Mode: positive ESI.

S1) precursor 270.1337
major, > 30 %	126.0915 [C7H12NO+ (C6H8O4 lost)]
moderate, 5–30 %	89.0598 [C4H9O2+ (C9H11NO3 lost)] 97.0286 [C5H5O2+ (C8H15NO3 lost)] 103.0390 [C4H7O3+ (C9H13NO2 lost)] 108.0810 [C7H10N+ (C6H10O5 lost)] 109.0649 [C7H9O+ (C6H11NO4 lost)] 121.0861 [C5H13O3+ (C8H7NO2 lost)] 133.0862 [C6H13O3+ (C7H7NO2 lost)] 235.1093 252.1225 [C13H18NO4+ (H2O lost)] 270.1364 [C13H20NO5+ (precursor)]
minor, ≤ 5 %	81.0337 [C5H5O+ (C8H15NO4 lost)] 127.0390 [C6H7O3+ (C7H13NO2 lost)] 252.0860
Annotation?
Ion formula C13H20NO5+; adduct and structure open. (p = 0.99). Eluted at 76 s.

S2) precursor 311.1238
major, > 30 %	293.1135 [C14H17N2O5+ (H2O lost)] 311.1244 [C14H19N2O6+ (precursor)]
moderate, 5–30 %	247.1069 248.0919 [C13H14NO4+ (CH5NO2 lost)] 249.1245 [C13H17N2O3+ (CH2O3 lost)] 251.1030 [C12H15N2O4+ (C2H4O2 lost)] 265.1184 [C13H17N2O4+ (CH2O2 lost)] 266.1018 [C13H16NO5+ (CH3NO lost)] 275.1035 [C14H15N2O4+ (2 H2O lost)] 293.1491 294.0988
minor, ≤ 5 %	87.0442 [C4H7O2+] 204.1022 [C12H14NO2+ (C2H5NO4 lost)] 294.1408
Annotation?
Ion formula C14H19N2O6+; adduct and structure open. (p = 1.00). Eluted at 76 s.

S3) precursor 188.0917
major, > 30 %	114.0551 [C5H8NO2+ (C3H6O2 lost)] 128.0707 [C6H10NO2+ (C2H4O2 lost)] 146.0813 [C6H12NO3+ (C2H2O lost)] 156.0656 [C7H10NO3+ (CH4O lost)]
moderate, 5–30 %	83.0493 [C5H7O+ (C3H7NO3 lost)] 84.0446 [C4H6NO+ (C4H8O3 lost)] 86.0602 [C4H8NO+ (C4H6O3 lost)] 96.0444 [C5H6NO+ (C3H8O3 lost)] 110.0601 [C6H8NO+ (C2H6O3 lost)] 111.0441 [C6H7O2+ (C2H7NO2 lost)] 126.0551 [C6H8NO2+ (C2H6O2 lost)] 142.0864 [C7H12NO2+ (CH2O2 lost)] 170.0811 [C8H12NO3+ (H2O lost)] 188.0917 [C8H14NO4+ (precursor)]
What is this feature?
Ion formula C8H14NO4+; adduct and structure open. Class: Organooxygen compounds. (p = 1.00). Eluted at 87 s.

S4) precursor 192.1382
major, > 30 %	119.0492 [C8H7O+ (C4H11N lost)] 192.1383 [C12H18NO+ (precursor)]
minor, ≤ 5 %	91.0542 97.0650 100.0758 [C5H10NO+ (C7H8 lost)] 109.0648 127.0390 160.0870
Which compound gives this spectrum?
Ion formula C12H18NO+; adduct and structure open. Class: Benzene and substituted derivatives. (p = 1.00). Eluted at 90 s.

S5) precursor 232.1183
major, > 30 %	84.0446 [C4H6NO+ (C6H12O4 lost)] 98.0602 [C5H8NO+ (C5H10O4 lost)] 111.0442 [C6H7O2+ (C4H11NO3 lost)] 112.0759 [C6H10NO+ (C4H8O4 lost)] 122.0601 [C7H8NO+ (C3H10O4 lost)] 126.0551 [C6H8NO2+ (C4H10O3 lost)] 128.0710 [C6H10NO2+ (C4H8O3 lost)] 138.0552 [C7H8NO2+ (C3H10O3 lost)] 140.0708 [C7H10NO2+ (C3H8O3 lost)] 155.0705 [C8H11O3+ (C2H7NO2 lost)] 182.0814 [C9H12NO3+ (CH6O2 lost)] 196.0971 [C10H14NO3+ (2 H2O lost)] 214.1071 [C10H16NO4+ (H2O lost)] 232.1145
Which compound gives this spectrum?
Ion formula C10H18NO5+; adduct and structure open. (p = 1.00). Eluted at 69 s.

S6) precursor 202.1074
major, > 30 %	83.0493 [C5H7O+ (C4H9NO3 lost)] 84.0446 [C4H6NO+ (C5H10O3 lost)] 99.0441 [C5H7O2+ (C4H9NO2 lost)] 110.0602 [C6H8NO+ (C3H8O3 lost)] 111.0441 [C6H7O2+ (C3H9NO2 lost)] 124.0759 [C7H10NO+ (C2H6O3 lost)] 125.0598 [C7H9O2+ (C2H7NO2 lost)] 126.0550 [C6H8NO2+ (C3H8O2 lost)] 128.0707 [C6H10NO2+ (C3H6O2 lost)] 142.0864 [C7H12NO2+ (C2H4O2 lost)] 152.0706 [C8H10NO2+ (CH6O2 lost)] 170.0813 [C8H12NO3+ (CH4O lost)] 184.0968 [C9H14NO3+ (H2O lost)] 202.1077 [C9H16NO4+ (precursor)]
What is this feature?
Ion formula C9H16NO4+; adduct and structure open. (p = 1.00). Eluted at 75 s.

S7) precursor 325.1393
major, > 30 %	307.1293 [C15H19N2O5+ (H2O lost)] 325.1405 [C15H21N2O6+ (precursor)]
moderate, 5–30 %	168.0653 [C8H10NO3+ (C7H11NO3 lost)] 261.1224 262.1071 [C14H16NO4+ (CH5NO2 lost)] 263.1054 263.1397 [C14H19N2O3+ (CH2O3 lost)] 279.1334 [C14H19N2O4+ (CH2O2 lost)] 289.1181 [C15H17N2O4+ (2 H2O lost)] 307.0925 308.1152
minor, ≤ 5 %	201.0910 [C13H13O2+ (C2H8N2O4 lost)] 218.1179 [C13H16NO2+ (C2H5NO4 lost)] 280.1203
Best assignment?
Ion formula C15H21N2O6+; adduct and structure open. (p = 0.99). Eluted at 106 s.

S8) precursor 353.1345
major, > 30 %	335.1234 [C16H19N2O6+ (H2O lost)] 353.1346 [C16H21N2O7+ (precursor)]
moderate, 5–30 %	100.0757 [C5H10NO+] 111.0441 [C6H7O2+] 163.0754 [C10H11O2+ (C6H10N2O5 lost)] 289.1172 293.1119 307.1285 [C15H19N2O5+ (CH2O2 lost)] 317.1119 318.0990 335.0863 335.1600 336.1087 [C16H18NO7+ (NH3 lost)] 336.1510
Identity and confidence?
Best ion formula, uncertain: C16H21N2O7+. (p = 0.60). Eluted at 87 s.

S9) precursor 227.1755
major, > 30 %	100.1121 [C6H14N+ (C6H9NO2 lost)] 209.1650 [C12H21N2O+ (H2O lost)] 227.1755 [C12H23N2O2+ (precursor)]
minor, ≤ 5 %	83.0857 [C6H11+ (C6H12N2O2 lost)]
What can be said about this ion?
Ion formula C12H23N2O2+; adduct and structure open. (p = 1.00). Eluted at 83 s.

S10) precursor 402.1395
major, > 30 %	97.0286 [C5H5O2+] 100.0758 127.0390 [C6H7O3+] 159.0655 [C7H11O4+] 275.0912 [C15H15O5+ (C2H9NO5 lost)] 303.0866 [C16H15O6+ (CH9NO4 lost)] 321.0975 [C16H17O7+ (CH7NO3 lost)] 339.1093 349.0922 [C17H17O8+ (2 H2O + NH3 lost)] 349.1292 367.1032 [C17H19O9+ (H2O + NH3 lost)] 385.1136 [C17H21O10+ (NH3 lost)]
moderate, 5–30 %	331.0820 [C17H15O7+ (H9NO3 lost)] 367.1404
What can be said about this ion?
Ion formula C17H24NO10+; adduct and structure open. (p = 1.00). Eluted at 95 s.

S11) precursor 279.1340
major, > 30 %	279.1356 [C14H19N2O4+ (precursor)]
moderate, 5–30 %	147.0917 [C9H11N2+ (C5H8O4 lost)] 149.0235 [C8H5O3+ (C6H14N2O lost)] 261.1237 [C14H17N2O3+ (H2O lost)]
minor, ≤ 5 %	85.0285 [C4H5O2+ (C10H14N2O2 lost)] 87.0442 [C4H7O2+ (C10H12N2O2 lost)] 95.0492 [C6H7O+ (C8H12N2O3 lost)] 99.0443 [C5H7O2+ (C9H12N2O2 lost)] 111.0443 [C6H7O2+ (C8H12N2O2 lost)] 140.0706 [C7H10NO2+ (C7H9NO2 lost)] 161.0961 [C11H13O+ (C3H6N2O3 lost)] 202.1078 [C9H16NO4+ (C5H3N lost)] 261.0875 262.1087 [C14H16NO4+ (NH3 lost)]
Best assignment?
Ion formula C14H19N2O4+; adduct and structure open. (p = 0.94). Eluted at 105 s.

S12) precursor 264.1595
major, > 30 %	264.1598 [C15H22NO3+ (precursor)]
moderate, 5–30 %	144.0658 [C6H10NO3+ (C9H12 lost)] 214.1075 232.1178 246.1129
minor, ≤ 5 %	84.0446 [C4H6NO+ (C11H16O2 lost)] 104.0707 [C4H10NO2+ (C11H12O lost)] 111.0442 [C6H7O2+ (C9H15NO lost)] 126.0550 [C6H8NO2+ (C9H14O lost)] 128.0708 [C6H10NO2+ (C9H12O lost)] 140.0706 [C7H10NO2+ (C8H12O lost)] 196.0969 [C10H14NO3+ (C5H8 lost)] 218.1179 [C13H16NO2+ (C2H6O lost)] 246.1513
What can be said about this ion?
Ion formula C15H22NO3+; adduct and structure open. (p = 0.91). Eluted at 71 s.

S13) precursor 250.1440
major, > 30 %	250.1443 [C14H20NO3+ (precursor)]
moderate, 5–30 %	232.0970 232.1341 [C14H18NO2+ (H2O lost)]
minor, ≤ 5 %	98.0603 [C5H8NO+ (C9H12O2 lost)] 126.0551 [C6H8NO2+ (C8H12O lost)] 140.0703 [C7H10NO2+ (C7H10O lost)] 141.0546 [C7H9O3+ (C7H11N lost)] 154.0866 [C8H12NO2+ (C6H8O lost)] 182.0811 [C9H12NO3+ (C5H8 lost)] 190.1222 [C12H16NO+ (C2H4O2 lost)] 204.1018 [C12H14NO2+ (C2H6O lost)] 204.1390 [C13H18NO+ (CH2O2 lost)] 206.1167 218.1010
What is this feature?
Ion formula C14H20NO3+; adduct and structure open. (p = 1.00). Eluted at 99 s.

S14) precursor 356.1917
major, > 30 %	83.0493 [C5H7O+] 85.0286 [C4H5O2+] 87.0441 [C4H7O2+] 97.0286 [C5H5O2+] 99.0442 [C5H7O2+] 111.0442 [C6H7O2+] 113.0600 [C6H9O2+] 127.0391 [C6H7O3+] 129.0547 [C6H9O3+] 143.0706 [C7H11O3+] 321.1026 338.0841 338.1244 339.1126
Which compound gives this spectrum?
Likely formula C14H26O9 ([M+NH4]+, ion C14H30NO9+). (p = 0.90). Eluted at 70 s.

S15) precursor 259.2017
major, > 30 %	100.1122 [C6H14N+ (C7H13NO3 lost)] 259.2020 [C13H27N2O3+ (precursor)]
moderate, 5–30 %	111.0441 [C6H7O2+ (C7H20N2O lost)] 114.0915 [C6H12NO+ (C7H15NO2 lost)] 117.1386 [C6H17N2+ (C7H10O3 lost)] 209.1652 [C12H21N2O+ (CH6O2 lost)] 227.1752 [C12H23N2O2+ (CH4O lost)] 242.1750 [C13H24NO3+ (NH3 lost)]
minor, ≤ 5 %	83.0492 [C5H7O+ (C8H20N2O2 lost)] 115.0754 [C6H11O2+ (C7H16N2O lost)] 125.0598 [C7H9O2+ (C6H18N2O lost)] 129.0549 [C6H9O3+ (C7H18N2 lost)] 210.1492 [C12H20NO2+ (CH7NO lost)] 241.1221
What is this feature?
Likely formula C13H26N2O3 ([M+H]+, ion C13H27N2O3+). Class: Fatty Acyls. (p = 0.96). Eluted at 98 s.
Structure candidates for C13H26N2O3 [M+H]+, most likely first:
methyl 6-(6-aminohexylamino)-6-oxohexanoate, COC(=O)CCCCC(=O)NCCCCCCN, p=45%
7-(6-aminohexylamino)-7-oxoheptanoic acid, NCCCCCCNC(=O)CCCCCC(=O)O, p=18%
other, p=37%

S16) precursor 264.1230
major, > 30 %	264.1237 [C14H18NO4+ (precursor)]
moderate, 5–30 %	126.0550 [C6H8NO2+ (C8H10O2 lost)] 246.1121 [C14H16NO3+ (H2O lost)]
minor, ≤ 5 %	84.0446 [C4H6NO+ (C10H12O3 lost)] 111.0440 [C6H7O2+ (C8H11NO2 lost)] 128.0708 [C6H10NO2+ (C8H8O2 lost)] 137.0233 [C7H5O3+ (C7H13NO lost)] 138.0553 [C7H8NO2+ (C7H10O2 lost)] 170.0813 [C8H12NO3+ (C6H6O lost)] 214.1070 [C10H16NO4+ (C4H2 lost)] 218.1171 [C13H16NO2+ (CH2O2 lost)] 220.1327 [C13H18NO2+ (CO2 lost)] 232.1178 246.1524
Which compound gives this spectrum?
Likely formula C14H17NO4 ([M+H]+, ion C14H18NO4+). (p = 0.71). Eluted at 94 s.

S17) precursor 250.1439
major, > 30 %	250.1442 [C14H20NO3+ (precursor)]
moderate, 5–30 %	84.0446 [C4H6NO+ (C10H14O2 lost)] 126.0551 [C6H8NO2+ (C8H12O lost)] 138.0551 [C7H8NO2+ (C7H12O lost)] 140.0707 [C7H10NO2+ (C7H10O lost)] 200.0919 218.1025 232.0975
minor, ≤ 5 %	98.0601 [C5H8NO+ (C9H12O2 lost)] 111.0443 [C6H7O2+ (C8H13NO lost)] 141.0548 [C7H9O3+ (C7H11N lost)] 182.0816 [C9H12NO3+ (C5H8 lost)] 204.1018 [C12H14NO2+ (C2H6O lost)] 232.1353
What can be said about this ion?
Ion formula C14H20NO3+; adduct and structure open. (p = 1.00). Eluted at 73 s.

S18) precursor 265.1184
major, > 30 %	247.1082 [C13H15N2O3+ (H2O lost)] 265.1201 [C13H17N2O4+ (precursor)]
moderate, 5–30 %	126.0550 [C6H8NO2+ (C7H9NO2 lost)] 170.0812 [C8H12NO3+ (C5H5NO lost)] 188.0920 [C8H14NO4+ (C5H3N lost)] 247.1439
minor, ≤ 5 %	84.0445 [C4H6NO+ (C9H11NO3 lost)] 107.0858 [C8H11+ (C5H6N2O4 lost)] 111.0440 [C6H7O2+ (C7H10N2O2 lost)] 128.0705 [C6H10NO2+ (C7H7NO2 lost)] 219.1138 [C12H15N2O2+ (CH2O2 lost)] 220.1183 229.0978 [C13H13N2O2+ (2 H2O lost)] 229.1367
Best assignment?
Ion formula C13H17N2O4+; adduct and structure open. (p = 0.99). Eluted at 82 s.

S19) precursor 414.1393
major, > 30 %	287.0924 [C16H15O5+ (C2H9NO5 lost)] 315.0862 [C17H15O6+ (CH9NO4 lost)] 333.0985 [C17H17O7+ (CH7NO3 lost)] 351.1107 361.0926 [C18H17O8+ (2 H2O + NH3 lost)] 361.1299 379.1015 [C18H19O9+ (H2O + NH3 lost)] 397.1129 [C18H21O10+ (NH3 lost)]
moderate, 5–30 %	99.0442 [C5H7O2+] 111.0442 [C6H7O2+] 305.1015 [C16H17O6+ (C2H7NO4 lost)] 315.1227 343.0815 [C18H15O7+ (H9NO3 lost)] 396.1356
What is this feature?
Likely formula C18H20O10 ([M+NH4]+, ion C18H24NO10+). (p = 0.96). Eluted at 108 s.

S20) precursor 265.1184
major, > 30 %	265.1194 [C13H17N2O4+ (precursor)]
moderate, 5–30 %	229.0986 247.1082 [C13H15N2O3+ (H2O lost)] 247.1437
minor, ≤ 5 %	95.0492 [C6H7O+ (C7H10N2O3 lost)] 111.0440 [C6H7O2+ (C7H10N2O2 lost)] 119.0856 [C9H11+ (C4H6N2O4 lost)] 174.0787 [C10H10N2O+•] 175.0875 [C10H11N2O+ (C3H6O3 lost)] 188.0927 [C8H14NO4+ (C5H3N lost)] 203.1181 [C12H15N2O+ (CH2O3 lost)] 219.1135 [C12H15N2O2+ (CH2O2 lost)] 229.1365 248.0913 [C13H14NO4+ (NH3 lost)]
Which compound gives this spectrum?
Ion formula C13H17N2O4+; adduct and structure open. (p = 0.99). Eluted at 106 s.

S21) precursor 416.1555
major, > 30 %	99.0441 [C5H7O2+] 127.0390 [C6H7O3+] 141.0550 [C7H9O3+] 159.0656 [C7H11O4+] 317.1025 [C17H17O6+ (CH9NO4 lost)] 335.0762 [C16H15O8+ (C2H11NO2 lost)] 335.1136 [C17H19O7+ (CH7NO3 lost)] 345.0973 [C18H17O7+ (H9NO3 lost)] 353.0852 363.0702 363.1082 [C18H19O8+ (2 H2O + NH3 lost)] 381.0814 381.1194 [C18H21O9+ (H2O + NH3 lost)] 399.1348
Which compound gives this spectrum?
Ion formula C18H26NO10+; adduct and structure open. (p = 0.99). Eluted at 103 s.

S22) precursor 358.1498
major, > 30 %	87.0442 [C4H7O2+] 259.0969 [C15H15O4+ (CH9NO4 lost)] 277.1077 [C15H17O5+ (CH7NO3 lost)] 295.1155 305.0661 305.1026 [C16H17O6+ (2 H2O + NH3 lost)] 323.0766 323.1141 [C16H19O7+ (H2O + NH3 lost)] 340.1039 341.0844 341.1253
moderate, 5–30 %	277.0720 [C14H13O6+ (C2H11NO2 lost)] 295.0823 [C14H15O7+ (C2H9NO lost)] 322.0924
Which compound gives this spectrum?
Ion formula C16H24NO8+; adduct and structure open. (p = 0.96). Eluted at 110 s.

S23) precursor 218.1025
major, > 30 %	84.0446 [C4H6NO+ (C5H10O4 lost)] 126.0550 [C6H8NO2+ (C3H8O3 lost)] 138.0551 [C7H8NO2+ (C2H8O3 lost)] 158.0813 [C7H12NO3+ (C2H4O2 lost)]
moderate, 5–30 %	88.0217 97.0285 [C5H5O2+ (C4H11NO3 lost)] 98.0601 [C5H8NO+ (C4H8O4 lost)] 127.0392 [C6H7O3+ (C3H9NO2 lost)] 140.0706 [C7H10NO2+ (C2H6O3 lost)] 141.0547 [C7H9O3+ (C2H7NO2 lost)] 144.0657 [C6H10NO3+ (C3H6O2 lost)] 168.0656 [C8H10NO3+ (CH6O2 lost)] 186.0761 [C8H12NO4+ (CH4O lost)] 200.0921 [C9H14NO4+ (H2O lost)]
Which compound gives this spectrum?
Ion formula C9H16NO5+; adduct and structure open. (p = 1.00). Eluted at 75 s.

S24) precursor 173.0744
major, > 30 %	145.0431 [C5H9N2OS+ (C2H4 lost)] 173.0744 [C7H13N2OS+ (precursor)]
moderate, 5–30 %	117.0118 [C3H5N2OS+ (C4H8 lost)]
minor, ≤ 5 %	113.0597
Which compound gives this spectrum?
Likely formula C7H12N2OS ([M+H]+, ion C7H13N2OS+). (p = 0.95). Eluted at 98 s.

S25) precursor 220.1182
major, > 30 %	84.0446 [C4H6NO+ (C5H12O4 lost)] 110.0601 [C6H8NO+ (C3H10O4 lost)] 111.0441 [C6H7O2+ (C3H11NO3 lost)] 126.0551 [C6H8NO2+ (C3H10O3 lost)] 128.0707 [C6H10NO2+ (C3H8O3 lost)] 146.0812 [C6H12NO3+ (C3H6O2 lost)] 170.0813 [C8H12NO3+ (CH6O2 lost)] 188.0919 [C8H14NO4+ (CH4O lost)]
moderate, 5–30 %	83.0493 [C5H7O+ (C4H11NO4 lost)] 86.0602 [C4H8NO+ (C5H10O4 lost)] 114.0552 [C5H8NO2+ (C4H10O3 lost)] 146.0606 152.0707 [C8H10NO2+ (CH8O3 lost)] 202.1237
Identity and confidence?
Likely formula C9H17NO5 ([M+H]+, ion C9H18NO5+). Class: Organooxygen compounds. (p = 0.99). Eluted at 73 s.

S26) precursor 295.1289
major, > 30 %	277.1189 [C14H17N2O4+ (H2O lost)] 295.1304 [C14H19N2O5+ (precursor)]
moderate, 5–30 %	233.1282 [C13H17N2O2+ (CH2O3 lost)] 249.1238 [C13H17N2O3+ (CH2O2 lost)] 259.1066 277.1530 278.0998
minor, ≤ 5 %	126.0550 [C6H8NO2+ (C8H11NO3 lost)] 189.0920 [C12H13O2+ (C2H6N2O3 lost)] 231.1385 232.0968 [C13H14NO3+ (CH5NO2 lost)] 235.1101 250.1089 277.0817
What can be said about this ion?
Ion formula C14H19N2O5+; adduct and structure open. (p = 1.00). Eluted at 92 s.

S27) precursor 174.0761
major, > 30 %	100.0394 [C4H6NO2+ (C3H6O2 lost)] 128.0707 [C6H10NO2+ (CH2O2 lost)] 132.0656 [C5H10NO3+ (C2H2O lost)]
moderate, 5–30 %	86.0602 [C4H8NO+ (C3H4O3 lost)] 88.0758 [C4H10NO+ (C3H2O3 lost)] 96.0444 [C5H6NO+ (C2H6O3 lost)] 114.0551 [C5H8NO2+ (C2H4O2 lost)] 142.0500 [C6H8NO3+ (CH4O lost)] 146.0466 156.0656 [C7H10NO3+ (H2O lost)] 174.0774 [C7H12NO4+ (precursor)]
minor, ≤ 5 %	82.0289 98.0601 118.0499
Best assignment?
Likely formula C7H11NO4 ([M+H]+, ion C7H12NO4+). Class: Carboxylic acids and derivatives. (p = 1.00). Eluted at 98 s.

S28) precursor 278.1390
major, > 30 %	278.1398 [C15H20NO4+ (precursor)]
moderate, 5–30 %	260.1288 [C15H18NO3+ (H2O lost)]
minor, ≤ 5 %	83.0494 [C5H7O+ (C10H13NO3 lost)] 111.0442 [C6H7O2+ (C9H13NO2 lost)] 113.0597 [C6H9O2+ (C9H11NO2 lost)] 125.0598 [C7H9O2+ (C8H11NO2 lost)] 156.0659 [C7H10NO3+ (C8H10O lost)] 158.0818 [C7H12NO3+ (C8H8O lost)] 214.1591 218.1182 [C13H16NO2+ (C2H4O2 lost)] 232.1333 [C14H18NO2+ (CH2O2 lost)] 242.1554 260.0887 260.1662
Identity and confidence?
Ion formula C15H20NO4+; adduct and structure open. (p = 0.97). Eluted at 75 s.

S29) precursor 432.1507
major, > 30 %	287.0919 [C16H15O5+ (C2H11NO6 lost)] 305.1030 [C16H17O6+ (C2H9NO5 lost)] 315.0868 [C17H15O6+ (CH11NO5 lost)] 333.0978 [C17H17O7+ (CH9NO4 lost)] 351.1085 [C17H19O8+ (CH7NO3 lost)] 361.0926 [C18H17O8+ (H9NO3 lost)] 379.1029 [C18H19O9+ (2 H2O + NH3 lost)] 397.0744 397.1157
moderate, 5–30 %	245.0812 351.0707 [C16H15O9+ (C2H11NO2 lost)] 369.1187 [C17H21O9+ (CH5NO2 lost)] 379.1409 415.1259
Identity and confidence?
Likely formula C18H22O11 ([M+NH4]+, ion C18H26NO11+). (p = 0.95). Eluted at 109 s.

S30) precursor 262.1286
major, > 30 %	126.0550 [C6H8NO2+ (C5H12O4 lost)] 168.0657 [C8H10NO3+ (C3H10O3 lost)] 220.1183 [C9H18NO5+ (C2H2O lost)]
moderate, 5–30 %	123.0807 [C8H11O+ (C3H9NO5 lost)] 142.0502 [C6H8NO3+ (C5H12O3 lost)] 152.0707 [C8H10NO2+ (C3H10O4 lost)] 153.0549 [C8H9O3+ (C3H11NO3 lost)] 170.0815 [C8H12NO3+ (C3H8O3 lost)] 184.0968 [C9H14NO3+ (C2H6O3 lost)] 186.0762 [C8H12NO4+ (C3H8O2 lost)] 202.1080 [C9H16NO4+ (C2H4O2 lost)] 212.0920 [C10H14NO4+ (CH6O2 lost)] 226.1070 [C11H16NO4+ (2 H2O lost)] 227.0918 [C11H15O5+ (H2O + NH3 lost)]
Best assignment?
Ion formula C11H20NO6+; adduct and structure open. (p = 1.00). Eluted at 109 s.

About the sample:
Source given for the study: environmental samples
MS platform: Q Exactive
Study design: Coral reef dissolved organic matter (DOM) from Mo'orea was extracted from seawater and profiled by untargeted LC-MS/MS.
Material: seawater DOM (PPL extract)
Setting: coral reef, Mo'orea
Method: Q Exactive LC-MS/MS, PPL extract
Data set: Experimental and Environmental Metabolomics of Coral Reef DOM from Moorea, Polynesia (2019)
